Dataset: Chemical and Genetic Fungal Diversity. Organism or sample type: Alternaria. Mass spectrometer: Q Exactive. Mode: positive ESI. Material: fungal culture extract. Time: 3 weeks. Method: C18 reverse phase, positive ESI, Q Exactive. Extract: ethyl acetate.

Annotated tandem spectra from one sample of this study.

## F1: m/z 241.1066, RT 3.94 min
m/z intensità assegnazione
91.0540 1
93.0697 1
109.0645 2
121.0643 1
137.0593 3
153.0906 1
155.0698 4 C8H11O3+ (C4H6O2 lost)
163.0737 1
164.0763 1
165.0542 23 C9H9O3+ (C3H8O2 lost)
166.0575 1
167.0698 7 C9H11O3+ (C3H6O2 lost)
169.0856 5 C9H13O3+ (C3H4O2 lost)
179.0698 9 C10H11O3+ (C2H6O2 lost)
181.0854 4 C10H13O3+ (C2H4O2 lost)
197.0803 72 C10H13O4+ (C2H4O lost)
198.0838 4
199.0958 3
199.1152 3
205.1218 1
209.0800 1
241.1062 100 C12H17O5+ (precursor)
Which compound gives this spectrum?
C12H17O5+; most likely C12H16O5 as [M+H]+. No structure assigned. (p = 0.93).
Chance of each structure for C12H16O5 [M+H]+: COC(=O)C1=C2CCC3(CC2OC1)OCCO3, p=12% | COC(=O)C1C(=O)CC2CC3(CC21)OCCO3, p=8% | COc1c2c(oc(=O)c1C)C(C)(O)C(C)OC2 (in silico), p=6% | COC(=O)C1=CC(C)CC(=O)C1C1OCCO1, p=6% | COC1=CC(=O)OC12CCC1(CC2)OCCO1, p=3% | other, p=65%

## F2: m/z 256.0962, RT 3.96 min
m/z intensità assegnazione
57.0700 6
67.0542 7 C5H7+
69.0698 8 C5H9+
71.0490 6 C4H7O+
81.0696 11 C6H9+
85.0645 7 C5H9O+
86.0961 6
93.0697 10 C7H9+
95.0853 11
97.0646 6 C6H9O+
105.0696 6 C8H9+
107.0853 7
109.0646 6 C7H9O+
109.1008 7
119.0852 6 C9H11+
121.1006 7
125.0960 6
135.0800 6 C9H11O+
135.1168 6
151.0742 6 C9H11O2+
159.1163 6
163.0724 17
165.0689 10 C13H9+ (C2H5NO3 lost)
182.0959 69 C13H12N+ (C2H2O3 lost)
183.0991 7
196.1326 8
201.0906 6 C13H13O2+ (C2HNO lost)
210.0908 40 C14H12NO+ (CH2O2 lost)
211.0745 6 C14H11O2+ (CH3NO lost)
219.1374 6
221.1171 6
228.1012 100 C14H14NO2+ (CO lost)
229.0847 10 C14H13O3+ (HCN lost)
229.1046 7
237.1458 10
256.0935 7 C15H14NO3+ (precursor)
What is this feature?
Ion formula C15H14NO3+; adduct and structure open. (p = 0.99)

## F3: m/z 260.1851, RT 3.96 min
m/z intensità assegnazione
55.0543 5 C4H7+
67.0541 9 C5H7+
69.0334 15 C4H5O+
69.0697 9 C5H9+
79.0540 5 C6H7+
81.0696 10 C6H9+
93.0696 8 C7H9+
95.0852 7 C7H11+
97.1009 13 C7H13+
105.0695 7 C8H9+
107.0852 52 C8H11+
113.0592 6 C6H9O2+
119.0852 11 C9H11+
121.1008 7
125.0957 40 C8H13O+
133.1009 8 C10H13+
135.1164 29 C10H15+
145.1008 7 C11H13+
159.1162 9 C12H15+
161.1321 6 C12H17+ (CH9NO4 lost)
163.1111 29 C11H15O+ (C2H11NO3 lost)
177.0905 16
181.1217 100 C11H17O2+ (C2H9NO2 lost)
182.1255 6
187.0748 6
199.1322 43 C11H19O3+ (C2H7NO lost)
203.1060 5
205.0855 14
207.1372 6 C13H19O2+ (2 H2O + NH3 lost)
215.0718 5
215.1060 22
217.0855 11
219.0644 5
225.1476 12 C13H21O3+ (H2O + NH3 lost)
233.0801 5
243.0639 6
Best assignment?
C13H26NO4+; most likely C13H22O4 as [M+NH4]+. No structure assigned. (p = 0.98)

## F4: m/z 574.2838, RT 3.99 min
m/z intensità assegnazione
57.0700 2
67.0541 3
79.0542 1
81.0697 18 C6H9+
84.0806 17 C5H10N+
95.0851 3
99.0438 20 C5H7O2+
102.0911 15 C5H12NO+
115.0387 15 C5H7O3+
123.1165 45 C9H15+
124.1197 2
133.0493 1
145.0490 4 C6H9O4+
159.0647 100 C7H11O4+
160.0676 3
163.0722 1
176.0912 5 C7H14NO4+
207.0984 1
216.1225 96 C10H18NO4+
217.1257 5
242.1385 5 C12H20NO4+
246.1330 2
298.2010 2
320.1324 3
360.1641 52 C16H26NO8+
361.1663 5
386.1800 3
574.2841 19 C27H44NO12+ (precursor)
What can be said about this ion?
Best ion formula, uncertain: C27H44NO12+. (p = 0.78)

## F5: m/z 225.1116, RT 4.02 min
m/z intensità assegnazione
57.0700 6 C4H9+
67.0541 4 C5H7+
81.0697 4 C6H9+
85.0645 5 C5H9O+
93.0696 6 C7H9+
95.0488 4 C6H7O+
95.0853 4 C7H11+
105.0695 6 C8H9+
107.0852 5 C8H11+
109.0645 8 C7H9O+
109.1009 4 C8H13+
111.0437 7 C6H7O2+
112.0471 5
113.0593 45 C6H9O2+
119.0852 9 C9H11+
121.1008 4
123.0436 27 C7H7O2+
123.0799 10 C8H11O+
137.0593 6 C8H9O2+ (C4H8O2 lost)
137.0957 13 C9H13O+ (C3H4O3 lost)
139.0749 14 C8H11O2+ (C4H6O2 lost)
141.0541 4 C7H9O3+ (C5H8O lost)
147.0800 11 C10H11O+ (C2H6O3 lost)
151.0749 6 C9H11O2+ (C3H6O2 lost)
152.0827 6 C9H12O2+•
163.0721 23
165.0905 31 C10H13O2+ (C2H4O2 lost)
167.0697 9 C9H11O3+ (C3H6O lost)
179.1061 17 C11H15O2+ (CH2O2 lost)
181.0855 6 C10H13O3+ (C2H4O lost)
182.0888 18
183.1027 8
184.0954 8
207.1010 27 C12H15O3+ (H2O lost)
207.1366 10
225.1114 100 C12H17O4+ (precursor)
What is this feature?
Ion formula C12H17O4+; adduct and structure open. (p = 1.00)

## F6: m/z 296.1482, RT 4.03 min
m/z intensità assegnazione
67.0542 19 C5H7+
69.0697 17 C5H9+
71.0854 23 C5H11+
81.0697 36 C6H9+
83.0489 26 C5H7O+
93.0697 25 C7H9+
95.0853 38 C7H11+
99.0802 25 C6H11O+
105.0696 17 C8H9+
107.0853 27 C8H11+
109.0645 18 C7H9O+
109.1009 24 C8H13+
119.0853 21 C9H11+
120.0804 44
121.1010 20
122.0600 14
133.1008 18 C10H13+
135.0801 21 C9H11O+
135.1163 15 C10H15+
139.0386 46 C7H7O3+
139.0749 47 C8H11O2+
147.1165 22 C11H15+
175.1110 15 C12H15O+
180.1010 19 C10H14NO2+
181.0852 18 C10H13O3+
195.1011 100 C11H15O3+
205.0856 20 C12H13O3+ (C3H9NO2 lost)
219.1009 33 C13H15O3+ (C2H7NO2 lost)
237.1112 62 C13H17O4+ (C2H5NO lost)
243.1012 15 C15H15O3+ (2 H2O + NH3 lost)
251.0904 37 C13H15O5+ (C2H7N lost)
259.0939 15
277.1424 16
277.2142 19
278.1748 18
279.1584 17
Best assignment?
Ion formula C15H22NO5+; adduct and structure open. (p = 0.93)

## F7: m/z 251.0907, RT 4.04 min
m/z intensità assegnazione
83.0489 21 C5H7O+
93.0696 7 C7H9+
95.0853 11 C7H11+
97.0645 6 C6H9O+
105.0695 9 C8H9+
109.1009 7
111.0803 11 C7H11O+
119.0852 7 C9H11+
125.0230 26 C6H5O3+
131.0851 7 C10H11+
133.1008 7 C10H13+
135.0800 6 C9H11O+
139.0386 58 C7H7O3+
139.0749 7 C8H11O2+
141.0541 14 C7H9O3+
145.0644 13 C10H9O+
145.1008 7 C11H13+
147.0802 13 C10H11O+
149.0958 13 C10H13O+
161.0956 8 C11H13O+ (C2H2O4 lost)
163.0750 9 C10H11O2+ (C3H4O3 lost)
173.0592 16 C11H9O2+ (C2H6O3 lost)
177.0904 17 C11H13O2+ (C2H2O3 lost)
189.0904 15 C12H13O2+ (CH2O3 lost)
191.0698 14 C11H11O3+ (C2H4O2 lost)
191.1061 8
201.0541 21 C12H9O3+ (CH6O2 lost)
205.0855 85 C12H13O3+ (CH2O2 lost)
205.1205 14
207.1010 24 C12H15O3+ (CO2 lost)
208.1086 8
209.1164 27
233.0802 57 C13H13O4+ (H2O lost)
233.1152 12
233.1520 8
251.0908 100 C13H15O5+ (precursor)
Identity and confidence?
Ion formula C13H15O5+; adduct and structure open. (p = 1.00)

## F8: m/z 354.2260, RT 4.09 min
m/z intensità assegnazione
69.0334 13 C4H5O+
95.0853 32 C7H11+
107.0852 14 C8H11+
109.1010 11 C8H13+
116.0703 15
119.0852 25 C9H11+
121.1009 9
133.1008 10 C10H13+
145.1008 33 C11H13+
157.1008 24 C12H13+
159.1164 75 C12H15+
161.1322 9 C12H17+
169.1005 11 C13H13+
171.1161 14 C13H15+
173.0956 63 C12H13O+
173.1318 9 C13H17+
185.0955 11 C13H13O+
187.1113 65 C13H15O+
211.1441 20
213.1632 34 C16H21+
215.1786 14 C16H23+
223.1479 23 C17H19+
229.1219 19
231.1737 10 C16H23O+
237.1634 18 C18H21+
238.1071 9 C12H16NO4+
241.1581 82 C17H21O+
242.1611 9
247.1320 15
255.1733 16 C18H23O+ (CH9NO4 lost)
259.1685 20 C17H23O2+ (C2H9NO3 lost)
277.1792 11 C17H25O3+ (C2H7NO2 lost)
283.1684 26 C19H23O2+ (H9NO3 lost)
301.1789 100 C19H25O3+ (2 H2O + NH3 lost)
302.1824 15
319.1894 41 C19H27O4+ (H2O + NH3 lost)
Which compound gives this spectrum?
C19H32NO5+; most likely C19H28O5 as [M+NH4]+. No structure assigned. (p = 0.99)
